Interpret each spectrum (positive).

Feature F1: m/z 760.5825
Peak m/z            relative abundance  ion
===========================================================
86.096              14.1                C5H12N+
104.104             16.2
129.105             13.9
136.072             14.4
175.034             11.4
184.071             100.0
185.073             25.5
185.092             12.9                C6H18O4P+
186.078             14.9
201.116             18.7
244.094             12.9
256.910             12.6
263.274             12.9                C19H35+
264.268             15.1                C18H34N+
273.082             13.1
289.161             21.2
290.888             15.1
335.243             17.9
350.827             13.1
352.859             11.4
366.205             12.6
404.804             12.1
417.980             17.2
430.125             11.6
442.987             11.1
476.842             12.9
488.336             11.1                C22H51NO8P+
530.367             14.4
530.866             12.6
546.715             11.9
552.802             14.6
572.986             11.9
574.048             14.4
575.495             12.1
591.046             12.9
647.169             12.6
What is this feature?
Fragments are those of a phosphatidylcholine. Mass fits PC 34:1, C42H82NO8P, as [M+H]+. Retention 5.8 min.

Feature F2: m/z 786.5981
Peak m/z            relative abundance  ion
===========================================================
62.063              8.3
95.081              12.0
124.998             12.4                C2H6O4P+
128.934             10.9
184.074             100.0
184.117             8.7
185.070             11.5
190.110             12.2
223.194             7.2
264.284             8.3
305.097             9.5
313.124             8.2
320.195             7.0                 C15H31NO4P+
384.257             12.8
401.739             9.7
405.397             8.9
437.195             6.8
451.394             7.4
477.198             7.0
478.272             9.1
478.902             8.3
546.924             6.8
553.892             8.3
558.120             7.8
599.480             7.4                 C35H68O5P+
601.243             13.6
603.539             9.5
604.533             8.7
605.550             7.8                 C39H73O4+
608.145             9.9
632.907             8.0
633.047             7.4
654.136             7.4
659.051             9.1
686.917             6.8
747.484             7.6
Best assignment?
Level 3: PC 36:2 | C44H84NO8P | [M+H]+. Retention 6.3 min.

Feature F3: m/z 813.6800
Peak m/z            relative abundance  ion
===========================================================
86.095              6.7
114.052             5.8
118.091             7.5
183.933             8.0
184.073             100.0
185.078             20.0
186.075             9.4
208.004             6.6
215.052             7.5
229.149             7.2
244.103             10.8
336.864             10.6
363.201             7.3                 C16H32N2O5P+
441.966             8.7
448.354             6.2                 C24H51NO4P+
502.287             6.9
504.344             7.8                 C26H51NO6P+
510.954             5.9
523.477             7.8
524.268             15.1
545.334             6.7
545.980             6.7
553.512             7.3
565.397             6.9
565.955             7.2
576.278             8.3
623.256             7.6
638.474             7.6
667.183             6.7
709.124             5.9
721.469             7.0
750.495             7.8
757.373             6.1
780.418             6.9
796.673             6.6
811.629             7.0
What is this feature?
SM 42:2;O2, C47H93N2O6P, [M+H]+; sphingomyelin by its class-specific fragments. Retention 6.9 min.

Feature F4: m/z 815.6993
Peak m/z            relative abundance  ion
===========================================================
86.093              6.2
86.113              6.4
109.943             7.2
124.998             4.7                 C4HN2O3+
145.995             5.0
184.072             100.0
185.076             15.8
185.113             5.7
186.075             10.1
208.000             6.0                 C5H7NO6P+
270.087             4.7                 C12H17NO4P+
287.264             4.8
308.284             5.8
312.143             4.4
337.262             5.9
341.201             5.8
455.160             6.8
473.310             5.4
479.784             5.4
482.357             5.5                 C24H53NO6P+
488.752             6.2
526.286             4.7
526.331             5.8
551.507             5.4
558.203             4.7
603.539             4.7
615.494             4.6
633.597             9.1
634.231             4.8
634.562             6.2
674.623             6.6
728.560             6.4
757.679             5.0                 C46H94O5P+ loss of CH2N2O
762.365             5.1
779.635             5.0
813.686             5.1
What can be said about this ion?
Lipid: SM 42:1;O2 (C47H95N2O6P, [M+H]+). Retention 7.2 min.

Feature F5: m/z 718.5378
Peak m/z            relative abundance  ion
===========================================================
86.098              10.3
95.093              9.1
97.095              7.0
99.116              7.5                 C7H15+
111.116             6.9                 C8H15+
123.116             7.4                 C9H15+
125.065             7.0
149.137             7.0
163.148             6.8                 C12H19+
180.229             7.5
184.072             100.0
204.084             7.0
207.995             7.0
237.128             6.9                 C17H17O+
237.257             7.6                 C17H33+
239.232             12.1
248.250             8.5
263.238             11.9                C18H31O+
266.256             6.9
303.917             6.8
313.272             8.1                 C19H37O3+
337.282             10.7
339.294             20.4
341.940             6.8
343.224             7.2
367.278             7.9
406.950             7.0
461.283             7.5
504.214             8.2
575.503             70.8                C37H67O4+
576.513             25.4
577.519             93.6                C37H69O4+
578.525             49.1                C33H73NO4P+
578.607             7.0
627.726             6.9
665.993             6.9
What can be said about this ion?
Ion formula C39H77NO8P+; adduct and structure open. Estimated probability 0.98. Retention 8.0 min.

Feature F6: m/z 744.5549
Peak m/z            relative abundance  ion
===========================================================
98.984              5.6                 H4O4P+
121.095             4.9
137.134             5.5
146.987             4.7
168.064             5.5                 C8H10NO3+
184.073             100.0
185.076             13.5
241.097             4.9                 C12H18O3P+
264.271             4.6
265.250             9.0                 C18H33O+
266.265             7.5
281.255             6.7
282.297             5.0
291.200             4.5
306.271             4.7
308.295             5.6                 C20H38NO+
313.276             6.2
350.201             4.9
407.364             5.4
457.258             5.1
458.168             4.8
467.435             5.5
482.340             4.8                 C27H49NO4P+
528.025             4.8
587.504             4.7                 C38H67O4+
587.542             5.0                 C39H71O3+
601.517             7.1                 C39H69O4+
602.528             6.2
603.536             20.7                C39H71O4+
603.605             6.2
604.469             5.4                 C33H67NO6P+
604.538             19.1                C35H75NO4P+
605.549             26.2                C39H73O4+
606.559             14.1
607.554             5.4
741.549             4.8
What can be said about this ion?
Ion formula C41H79NO8P+; adduct and structure open. Class: Glycerophospholipids. Estimated probability 0.96. Retention 8.1 min.

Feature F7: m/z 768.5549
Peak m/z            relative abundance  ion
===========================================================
69.949              11.1
86.091              17.9
95.044              7.1
98.997              10.2
119.082             12.7
121.095             8.1
146.981             10.2
183.960             8.6
184.072             100.0
185.076             7.4
200.150             7.8
203.187             7.4
233.165             8.6
339.284             7.2
341.306             18.5                C21H41O3+
342.304             8.3
366.139             8.6
382.219             7.2
395.302             7.6
408.102             7.2
550.163             7.9
579.379             7.6                 C33H56O6P+
599.493             17.8
613.479             8.1
616.500             7.4
625.515             14.3
625.566             8.3
627.297             8.6
627.532             58.5                C41H71O4+
628.538             24.8
663.409             10.4
677.585             9.3
709.504             7.8
711.593             7.5
726.578             9.5
765.678             7.6
Annotation?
Ion formula C43H79NO8P+; adduct and structure open. Class: Glycerophospholipids. Estimated probability 0.98. Retention 8.2 min.

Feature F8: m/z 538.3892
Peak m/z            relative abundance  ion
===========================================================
95.083              13.0
109.098             10.9
111.115             30.4
162.063             8.4
181.159             8.4                 C12H21O+
182.191             13.2                C12H24N+
184.209             12.4
200.876             12.4
213.072             13.2
213.124             14.5                C8H22O4P+
216.208             8.4
243.231             9.2                 C15H31O2+
266.281             19.7
281.297             9.6
282.281             9.9
284.302             11.7
299.305             14.9
302.298             9.2
327.201             10.7
344.352             13.8                C21H46NO2+
350.350             10.9
355.826             11.7
370.221             12.8
374.233             11.7
394.824             9.4
397.367             100.0               C25H49O3+
398.373             40.3
399.376             23.1
401.272             8.8
454.279             8.6
475.319             9.6                 C25H48O6P+ loss of C2H9NO
481.371             12.4
504.536             9.2
517.518             9.4
523.477             8.8
523.513             10.7
Which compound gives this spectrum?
[M+H]+ of LPE 22:0, C27H56NO7P (rule-based lipid annotation). Retention 8.7 min.

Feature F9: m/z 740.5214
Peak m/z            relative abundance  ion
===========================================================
86.093              10.5
95.081              10.2
101.071             10.2
105.110             11.3
109.099             10.9
111.118             13.2
123.116             14.1                C9H15+
164.007             38.4
184.074             100.0
185.079             11.2
185.103             12.4
186.072             19.7
240.255             9.4
263.232             11.8
264.268             9.6                 C18H34N+
265.255             9.6
341.296             13.0
364.282             9.7                 C22H38NO3+
383.219             10.2
415.188             10.2                C20H32O7P+
459.262             9.6
558.483             12.0
577.521             25.1
599.498             16.7                C39H67O4+
600.503             18.4
601.522             59.6                C39H69O4+
602.518             12.6
603.537             83.3                C39H71O4+
625.551             10.7
643.527             11.8                C41H71O5+ loss of H4NO3P
680.500             13.2                C39H71NO6P+ loss of C2H4O2
682.473             25.1                C38H69NO7P+ loss of C3H6O
683.503             15.6                C39H72O7P+ loss of C2H3NO
736.585             13.5
737.517             15.9
740.532             12.6
What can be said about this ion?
Best ion formula, uncertain: C41H75NO8P+. Estimated probability 0.74. Retention 9.5 min.

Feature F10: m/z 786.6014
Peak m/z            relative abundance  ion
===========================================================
83.096              3.5
85.098              3.7
89.105              3.6
95.089              3.2
104.106             3.1
106.858             3.3
124.080             3.0
146.005             3.1
146.982             5.1
164.016             3.0
174.036             3.6
184.073             100.0
185.077             14.0
206.137             3.1
242.259             3.8
242.290             3.6
295.145             3.1
319.236             3.2
323.319             3.0
346.022             3.7
347.080             3.1
350.187             3.1
436.377             3.3
522.345             4.5
575.506             4.7                 C37H67O4+
577.509             5.3
599.505             4.5
603.551             3.0
605.569             3.4
615.501             4.5
723.488             3.9
782.558             6.3
783.577             5.6
783.671             3.2
783.712             3.6
784.572             3.2
What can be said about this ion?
Ion formula C44H85NO8P+; adduct and structure open. Estimated probability 0.99. Retention 11.3 min.

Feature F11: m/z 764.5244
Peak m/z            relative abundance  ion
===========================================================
79.052              15.1
99.108              13.1
101.066             15.3
102.075             12.9
120.963             21.6
164.011             12.1                C4H7NO4P+
164.027             13.9
179.115             13.3
184.073             100.0
185.079             17.7
191.180             11.3                C14H23+
256.228             10.9                C15H30NO2+
297.083             15.3
301.210             12.9
313.287             11.1                C23H37+
377.322             12.5                C21H45O5+
401.304             11.9                C26H41O3+
419.256             12.1
467.375             20.2
493.381             14.3                C30H54O3P+
494.387             19.6
508.387             12.9
577.525             19.4
601.512             12.5
623.484             11.1
624.491             11.3
625.517             14.5                C41H69O4+
626.515             19.2
627.534             16.3                C41H71O4+
727.616             15.1
760.490             12.1
760.578             16.5
761.388             13.3
761.579             29.0
762.484             24.2
762.578             26.6
Annotation?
Best ion formula, uncertain: C43H75NO8P+. Class: Glycerophospholipids. Estimated probability 0.74. Retention 11.8 min.

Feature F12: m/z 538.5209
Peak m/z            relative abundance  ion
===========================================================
82.067              3.0
93.065              2.2
95.082              2.6
96.085              2.9
97.096              2.2
114.090             2.7
123.112             2.9
137.127             2.2
145.067             2.6
150.102             2.2
183.126             2.3
189.188             2.5
216.007             2.2
223.076             2.7
236.252             2.7
252.090             2.2
252.270             20.3                C17H34N+
256.262             3.5
258.241             2.2
264.269             100.0               C18H34N+
265.272             24.3
266.278             8.5
267.825             2.2
281.266             2.6
281.304             2.8
282.280             27.6                C18H36NO+
283.283             5.6
284.291             2.2
285.123             2.5
373.203             2.8
462.233             2.8
495.465             2.7
503.573             2.6
520.514             2.7
521.497             3.4
536.601             2.5
Best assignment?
[M+H]+ of Cer 18:1;O2/16:0, C34H67NO3 (rule-based lipid annotation). Retention 12.5 min.

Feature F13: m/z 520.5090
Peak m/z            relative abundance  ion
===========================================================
95.082              15.4
96.078              9.3
97.063              7.0
107.084             8.9
109.097             5.8
114.847             5.4
136.999             6.2
149.066             6.0
161.158             6.6
178.103             8.2
179.163             5.2
221.141             5.1
236.238             5.2                 C16H30N+
252.269             20.9                C17H34N+
253.270             10.4
256.314             6.5
257.267             6.0
260.224             5.3
264.269             100.0               C18H34N+
264.723             5.4
264.866             7.1
265.270             38.4
267.129             7.7
282.277             42.4                C18H36NO+
283.278             9.7
298.349             6.2
332.297             7.8
354.975             6.2
381.336             7.5
461.334             5.4
479.420             6.9
503.513             7.1
517.327             5.4
517.358             5.3
518.322             4.9
520.505             5.8                 C34H66NO2+ (precursor)
Annotation?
Lipid: Cer 18:1;O2/16:0 (C34H67NO3, [M+H-H2O]+). Retention 12.6 min.

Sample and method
Species named by the depositors: Homo sapiens
Acquired on: maXis
Preparation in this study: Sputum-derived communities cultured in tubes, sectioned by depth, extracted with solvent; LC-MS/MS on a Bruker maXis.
Material: sputum culture section
Treatment: tobramycin
Dataset: 3D WinCF Tubes
Tags: cystic fibrosis
Accession: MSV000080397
